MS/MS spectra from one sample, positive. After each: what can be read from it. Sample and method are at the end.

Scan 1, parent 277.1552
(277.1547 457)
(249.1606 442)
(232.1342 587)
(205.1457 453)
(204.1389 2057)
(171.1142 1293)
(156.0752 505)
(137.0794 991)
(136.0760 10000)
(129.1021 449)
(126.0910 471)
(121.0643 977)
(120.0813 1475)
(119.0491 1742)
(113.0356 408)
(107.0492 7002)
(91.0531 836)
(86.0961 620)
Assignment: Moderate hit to Cyclo(Tyr-Leu), CC(C)CC1NC(=O)C(Cc2ccc(O)cc2)NC1=O; C15H20N2O3 as [M+H]+. The formula is firmer than the structure. (Organic acids and derivatives / Carboxylic acids and derivatives). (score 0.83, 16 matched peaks). Elutes at 3.1 min.
Peak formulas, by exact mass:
- m/z 277.1547 C15H21N2O3+ (precursor)
- m/z 249.1606 C14H21N2O2+
- m/z 232.1342 C14H18NO2+
- m/z 204.1389 C13H18NO+
- m/z 171.1142 C8H15N2O2+
- m/z 136.0760 C8H10NO+
- m/z 126.0910 C7H12NO+
- m/z 121.0643 C8H9O+
- m/z 119.0491 C8H7O+
- m/z 113.0356 C4H5N2O2+
- m/z 107.0492 C7H7O+
- m/z 86.0961 C5H12N+

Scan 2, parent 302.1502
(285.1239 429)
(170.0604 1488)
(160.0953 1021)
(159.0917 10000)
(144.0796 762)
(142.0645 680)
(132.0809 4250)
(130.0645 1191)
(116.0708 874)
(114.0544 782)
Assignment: C16H19N3O3, [M+H]+: trp-pro or an isomer (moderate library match). NC(Cc1c[nH]c2ccccc12)C(=O)N1CCCC1C(=O)O. Class: Organic acids and derivatives / Carboxylic acids and derivatives. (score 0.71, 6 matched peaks). Elutes at 3.2 min.
Peak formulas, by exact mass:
- m/z 285.1239 C16H17N2O3+
- m/z 170.0604 C11H8NO+
- m/z 159.0917 C10H11N2+
- m/z 132.0809 C9H10N+

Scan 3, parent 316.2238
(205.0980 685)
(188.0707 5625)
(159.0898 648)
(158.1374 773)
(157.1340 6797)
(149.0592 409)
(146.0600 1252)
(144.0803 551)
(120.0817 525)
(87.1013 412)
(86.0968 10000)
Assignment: C15H30N3O4+; most likely C15H29N3O4 as [M+H]+. No structure assigned. Elutes at 3.4 min.
Ranked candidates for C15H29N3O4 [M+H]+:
- Leu-Ala-Leu, CC(C)CC(N)C(=O)NC(C)C(=O)NC(CC(C)C)C(=O)O, p=0.13
- Leu-Ala-Ile, CCC(C)C(NC(=O)C(C)NC(=O)C(N)CC(C)C)C(=O)O, p=0.04
- Ile-Ala-Leu, CCC(C)C(N)C(=O)NC(C)C(=O)NC(CC(C)C)C(=O)O, p=0.04
- Ile-Ala-Ile, CCC(C)C(N)C(=O)NC(C)C(=O)NC(C(=O)O)C(C)CC, p=0.03
- other, p=0.76
Peak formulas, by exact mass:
- m/z 157.1340 C8H17N2O+
- m/z 149.0592 C9H9O2+
- m/z 146.0600 C9H8NO+
- m/z 144.0803 C10H10N+
- m/z 120.0817 C8H10N+
- m/z 86.0968 C5H12N+

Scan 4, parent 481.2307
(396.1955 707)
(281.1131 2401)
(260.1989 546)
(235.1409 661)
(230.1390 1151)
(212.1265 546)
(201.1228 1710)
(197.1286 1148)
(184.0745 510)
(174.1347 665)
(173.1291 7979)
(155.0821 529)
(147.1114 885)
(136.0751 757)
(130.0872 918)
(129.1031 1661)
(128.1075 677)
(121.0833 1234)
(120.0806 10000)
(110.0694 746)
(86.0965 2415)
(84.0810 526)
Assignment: C22H33N4O8+; most likely C22H32N4O8 as [M+H]+. No structure assigned. Class: Polypeptides. Elutes at 3.6 min.
Ranked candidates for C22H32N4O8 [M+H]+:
- CC(C)CC(NC(=O)C(N)CO)C(=O)NC(Cc1ccccc1)C(=O)NC(CC(=O)O)C(=O)O (in silico), p=0.15
- CCC(C)C(NC(=O)C(N)CO)C(=O)NC(Cc1ccccc1)C(=O)NC(CC(=O)O)C(=O)O (in silico), p=0.06
- other, p=0.79
Peak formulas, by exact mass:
- m/z 281.1131 C13H17N2O5+
- m/z 235.1409 C8H19N4O4+
- m/z 230.1390 C11H20NO4+
- m/z 201.1228 C9H17N2O3+
- m/z 197.1286 C10H17N2O2+
- m/z 173.1291 C8H17N2O2+
- m/z 155.0821 C7H11N2O2+
- m/z 136.0751 C8H10NO+
- m/z 130.0872 C6H12NO2+
- m/z 129.1031 C6H13N2O+
- m/z 128.1075 C7H14NO+
- m/z 120.0806 C8H10N+
- m/z 86.0965 C5H12N+
- m/z 84.0810 C5H10N+

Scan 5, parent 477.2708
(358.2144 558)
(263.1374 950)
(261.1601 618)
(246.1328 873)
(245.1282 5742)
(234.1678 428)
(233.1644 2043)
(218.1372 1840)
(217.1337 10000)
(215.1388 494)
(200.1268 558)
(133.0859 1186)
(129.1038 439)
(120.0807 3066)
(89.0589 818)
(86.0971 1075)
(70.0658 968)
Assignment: C24H37N4O6+; most likely C24H36N4O6 as [M+H]+. No structure assigned. Class: Polypeptides. Elutes at 3.6 min.
Ranked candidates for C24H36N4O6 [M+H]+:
- CC(C)CC(NC(=O)C(Cc1ccccc1)NC(=O)C1CCCN1)C(=O)NC(C(=O)O)C(C)O (in silico), p=0.08
- CCC(C)C(NC(=O)C(Cc1ccccc1)NC(=O)C1CCCN1)C(=O)NC(C(=O)O)C(C)O (in silico), p=0.05
- other, p=0.87
Peak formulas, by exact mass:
- m/z 358.2144 C20H28N3O3+
- m/z 261.1601 C15H21N2O2+
- m/z 245.1282 C14H17N2O2+
- m/z 233.1644 C14H21N2O+
- m/z 217.1337 C13H17N2O+
- m/z 215.1388 C10H19N2O3+
- m/z 129.1038 C6H13N2O+
- m/z 120.0807 C8H10N+
- m/z 86.0971 C5H12N+
- m/z 70.0658 C4H8N+

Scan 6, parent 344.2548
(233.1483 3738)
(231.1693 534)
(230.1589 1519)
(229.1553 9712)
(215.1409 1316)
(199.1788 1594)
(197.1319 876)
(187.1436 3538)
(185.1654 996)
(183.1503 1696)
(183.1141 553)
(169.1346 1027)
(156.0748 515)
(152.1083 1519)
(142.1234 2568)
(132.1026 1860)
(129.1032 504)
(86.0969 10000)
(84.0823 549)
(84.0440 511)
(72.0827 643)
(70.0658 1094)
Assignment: C17H34N3O4+; most likely C17H33N3O4 as [M+H]+. No structure assigned. Elutes at 3.6 min.
Peak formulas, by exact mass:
- m/z 233.1483 C10H21N2O4+
- m/z 231.1693 C11H23N2O3+
- m/z 229.1553 C11H21N2O3+
- m/z 215.1409 C10H19N2O3+
- m/z 197.1319 C15H17+
- m/z 187.1436 C9H19N2O2+
- m/z 185.1654 C10H21N2O+
- m/z 183.1503 C10H19N2O+
- m/z 183.1141 C9H15N2O2+
- m/z 169.1346 C9H17N2O+
- m/z 152.1083 C9H14NO+
- m/z 142.1234 C8H16NO+
- m/z 132.1026 C6H14NO2+
- m/z 129.1032 C6H13N2O+
- m/z 86.0969 C5H12N+
- m/z 84.0440 C4H6NO+
- m/z 70.0658 C4H8N+

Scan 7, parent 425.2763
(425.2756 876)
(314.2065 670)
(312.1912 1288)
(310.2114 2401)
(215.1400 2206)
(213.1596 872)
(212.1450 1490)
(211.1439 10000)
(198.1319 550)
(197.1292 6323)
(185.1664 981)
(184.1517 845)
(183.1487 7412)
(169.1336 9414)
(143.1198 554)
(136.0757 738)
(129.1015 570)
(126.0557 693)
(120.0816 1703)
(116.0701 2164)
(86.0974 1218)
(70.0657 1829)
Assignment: C21H37N4O5+; most likely C21H36N4O5 as [M+H]+. No structure assigned. Elutes at 3.7 min.
Ranked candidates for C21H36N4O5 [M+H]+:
- CC(C)CC(N)C(=O)N1CCCC1C(=O)NC(C(=O)N1CCCC1C(=O)O)C(C)C (in silico), p=0.14
- CCC(C)C(N)C(=O)N1CCCC1C(=O)NC(C(=O)N1CCCC1C(=O)O)C(C)C (in silico), p=0.04
- other, p=0.82
Peak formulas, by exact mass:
- m/z 425.2756 C21H37N4O5+ (precursor)
- m/z 314.2065 C15H28N3O4+
- m/z 312.1912 C15H26N3O4+
- m/z 310.2114 C16H28N3O3+
- m/z 215.1400 C10H19N2O3+
- m/z 213.1596 C11H21N2O2+
- m/z 211.1439 C11H19N2O2+
- m/z 197.1292 C10H17N2O2+
- m/z 185.1664 C10H21N2O+
- m/z 183.1487 C10H19N2O+
- m/z 169.1336 C9H17N2O+
- m/z 136.0757 C8H10NO+
- m/z 129.1015 C6H13N2O+
- m/z 126.0557 C6H8NO2+
- m/z 120.0816 C8H10N+
- m/z 116.0701 C5H10NO2+
- m/z 86.0974 C5H12N+
- m/z 70.0657 C4H8N+

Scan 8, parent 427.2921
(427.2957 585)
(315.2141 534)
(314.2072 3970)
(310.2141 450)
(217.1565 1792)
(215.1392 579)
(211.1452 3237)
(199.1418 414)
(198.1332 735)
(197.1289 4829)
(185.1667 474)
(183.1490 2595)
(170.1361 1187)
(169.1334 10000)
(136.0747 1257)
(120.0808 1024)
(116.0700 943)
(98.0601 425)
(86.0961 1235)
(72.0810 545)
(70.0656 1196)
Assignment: C21H39N4O5+; most likely C21H38N4O5 as [M+H]+. No structure assigned. Elutes at 3.7 min.
Ranked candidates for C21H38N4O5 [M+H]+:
- CCC(C)C(N)C(=O)N1CCCC1C(=O)NC(C(=O)NC(C(=O)O)C(C)C)C(C)C (in silico), p=0.08
- CC(C)CC(N)C(=O)N1CCCC1C(=O)NC(C(=O)NC(C(=O)O)C(C)C)C(C)C (in silico), p=0.07
- other, p=0.85
Peak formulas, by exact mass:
- m/z 427.2957 C21H39N4O5+ (precursor)
- m/z 314.2072 C15H28N3O4+
- m/z 310.2141 C16H28N3O3+
- m/z 217.1565 C10H21N2O3+
- m/z 215.1392 C10H19N2O3+
- m/z 211.1452 C11H19N2O2+
- m/z 197.1289 C10H17N2O2+
- m/z 185.1667 C10H21N2O+
- m/z 183.1490 C10H19N2O+
- m/z 169.1334 C9H17N2O+
- m/z 136.0747 C6H8N4+•
- m/z 120.0808 C8H10N+
- m/z 116.0700 C5H10NO2+
- m/z 98.0601 C5H8NO+
- m/z 86.0961 C5H12N+
- m/z 72.0810 C4H10N+
- m/z 70.0656 C4H8N+

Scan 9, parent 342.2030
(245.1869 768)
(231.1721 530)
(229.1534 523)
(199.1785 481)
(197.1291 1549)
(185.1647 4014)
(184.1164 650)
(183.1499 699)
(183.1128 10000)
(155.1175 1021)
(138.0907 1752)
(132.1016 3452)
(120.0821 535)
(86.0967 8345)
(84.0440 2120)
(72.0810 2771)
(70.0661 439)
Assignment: C16H28N3O5+; most likely C16H27N3O5 as [M+H]+. No structure assigned. Elutes at 3.7 min.
Ranked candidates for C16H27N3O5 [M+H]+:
- CC(C)CC(NC(=O)C(NC(=O)C1CCC(=O)N1)C(C)C)C(=O)O (in silico), p=0.09
- CCC(C)C(NC(=O)C(NC(=O)C1CCC(=O)N1)C(C)C)C(=O)O (in silico), p=0.04
- other, p=0.87
Peak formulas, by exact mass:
- m/z 245.1869 C12H25N2O3+
- m/z 231.1721 C11H23N2O3+
- m/z 197.1291 C10H17N2O2+
- m/z 185.1647 C10H21N2O+
- m/z 183.1499 C10H19N2O+
- m/z 183.1128 C9H15N2O2+
- m/z 155.1175 C8H15N2O+
- m/z 138.0907 C8H12NO+
- m/z 132.1016 C6H14NO2+
- m/z 120.0821 C8H10N+
- m/z 86.0967 C5H12N+
- m/z 84.0440 C4H6NO+
- m/z 72.0810 C4H10N+
- m/z 70.0661 C4H8N+

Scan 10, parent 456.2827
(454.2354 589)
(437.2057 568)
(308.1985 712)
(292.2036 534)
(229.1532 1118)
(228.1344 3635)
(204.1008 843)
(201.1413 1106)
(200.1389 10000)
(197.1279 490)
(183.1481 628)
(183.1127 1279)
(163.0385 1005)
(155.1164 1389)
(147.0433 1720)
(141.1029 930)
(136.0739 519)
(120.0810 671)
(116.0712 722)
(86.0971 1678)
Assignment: C21H38N5O6+; most likely C21H37N5O6 as [M+H]+. No structure assigned. Elutes at 3.7 min.
Ranked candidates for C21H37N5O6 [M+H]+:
- CC(C)CC(NC(=O)C(N)CC(N)=O)C(=O)NC(CC(C)C)C(=O)N1CCCC1C(=O)O (in silico), p=0.05
- CCC(C)C(NC(=O)C(N)CC(N)=O)C(=O)NC(CC(C)C)C(=O)N1CCCC1C(=O)O (in silico), p=0.04
- CCC(C)C(NC(=O)C(CC(C)C)NC(=O)C(N)CC(N)=O)C(=O)N1CCCC1C(=O)O (in silico), p=0.03
- other, p=0.88
Peak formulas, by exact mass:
- m/z 308.1985 C16H26N3O3+
- m/z 292.2036 C16H26N3O2+
- m/z 228.1344 C10H18N3O3+
- m/z 200.1389 C9H18N3O2+
- m/z 197.1279 C10H17N2O2+
- m/z 183.1127 C9H15N2O2+
- m/z 163.0385 C9H7O3+
- m/z 141.1029 C7H13N2O+
- m/z 120.0810 C8H10N+
- m/z 116.0712 C5H10NO2+
- m/z 86.0971 C5H12N+

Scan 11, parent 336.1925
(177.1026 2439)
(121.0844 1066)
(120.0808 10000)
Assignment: C17H26N3O4+; most likely C17H25N3O4 as [M+H]+. No structure assigned. Elutes at 3.8 min.
Ranked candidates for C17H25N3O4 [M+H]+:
- Gly-Phe-Leu, CC(C)CC(NC(=O)C(Cc1ccccc1)NC(=O)CN)C(=O)O, p=0.20
- Gly-Phe-Ile, CCC(C)C(NC(=O)C(Cc1ccccc1)NC(=O)CN)C(=O)O, p=0.06
- Phe-Gly-Leu, CC(C)CC(NC(=O)CNC(=O)C(N)Cc1ccccc1)C(=O)O, p=0.03
- other, p=0.71
Peak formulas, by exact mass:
- m/z 177.1026 C10H13N2O+
- m/z 120.0808 C8H10N+

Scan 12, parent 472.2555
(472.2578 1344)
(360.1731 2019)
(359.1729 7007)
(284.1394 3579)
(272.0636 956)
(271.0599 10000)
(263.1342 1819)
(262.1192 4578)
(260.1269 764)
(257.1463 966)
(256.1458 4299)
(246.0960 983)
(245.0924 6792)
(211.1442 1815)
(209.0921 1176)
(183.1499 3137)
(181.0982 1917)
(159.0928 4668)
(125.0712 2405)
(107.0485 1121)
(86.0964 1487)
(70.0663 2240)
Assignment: C24H34N5O5+; most likely C24H33N5O5 as [M+H]+. No structure assigned. Class: Polypeptides. Elutes at 3.9 min.
Ranked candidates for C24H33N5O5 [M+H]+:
- CC(C)CC(N)C(=O)N1CCCC1C(=O)NC(Cc1c[nH]c2ccccc12)C(=O)NCC(=O)O (in silico), p=0.05
- CCC(C)C(N)C(=O)N1CCCC1C(=O)NC(Cc1c[nH]c2ccccc12)C(=O)NCC(=O)O (in silico), p=0.05
- other, p=0.90
Peak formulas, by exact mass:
- m/z 472.2578 C24H34N5O5+ (precursor)
- m/z 360.1731 C22H22N3O2+
- m/z 359.1729 C18H23N4O4+
- m/z 284.1394 C16H18N3O2+
- m/z 271.0599 C15H11O5+
- m/z 263.1342 C9H19N4O5+
- m/z 262.1192 C13H16N3O3+
- m/z 256.1458 C15H18N3O+
- m/z 245.0924 C13H13N2O3+
- m/z 211.1442 C11H19N2O2+
- m/z 209.0921 C10H13N2O3+
- m/z 183.1499 C10H19N2O+
- m/z 181.0982 C9H13N2O2+
- m/z 159.0928 C10H11N2+
- m/z 125.0712 C6H9N2O+
- m/z 107.0485 C7H7O+
- m/z 86.0964 C5H12N+
- m/z 70.0663 C4H8N+

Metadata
Source given for the study: food metagenome
Mass spectrometer: maXis
Sample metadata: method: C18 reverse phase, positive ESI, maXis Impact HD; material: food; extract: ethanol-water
Data set: GFOP - Food - Plate1-26;28
Keywords: Food, Global FoodOmics, GFOP, Beverage
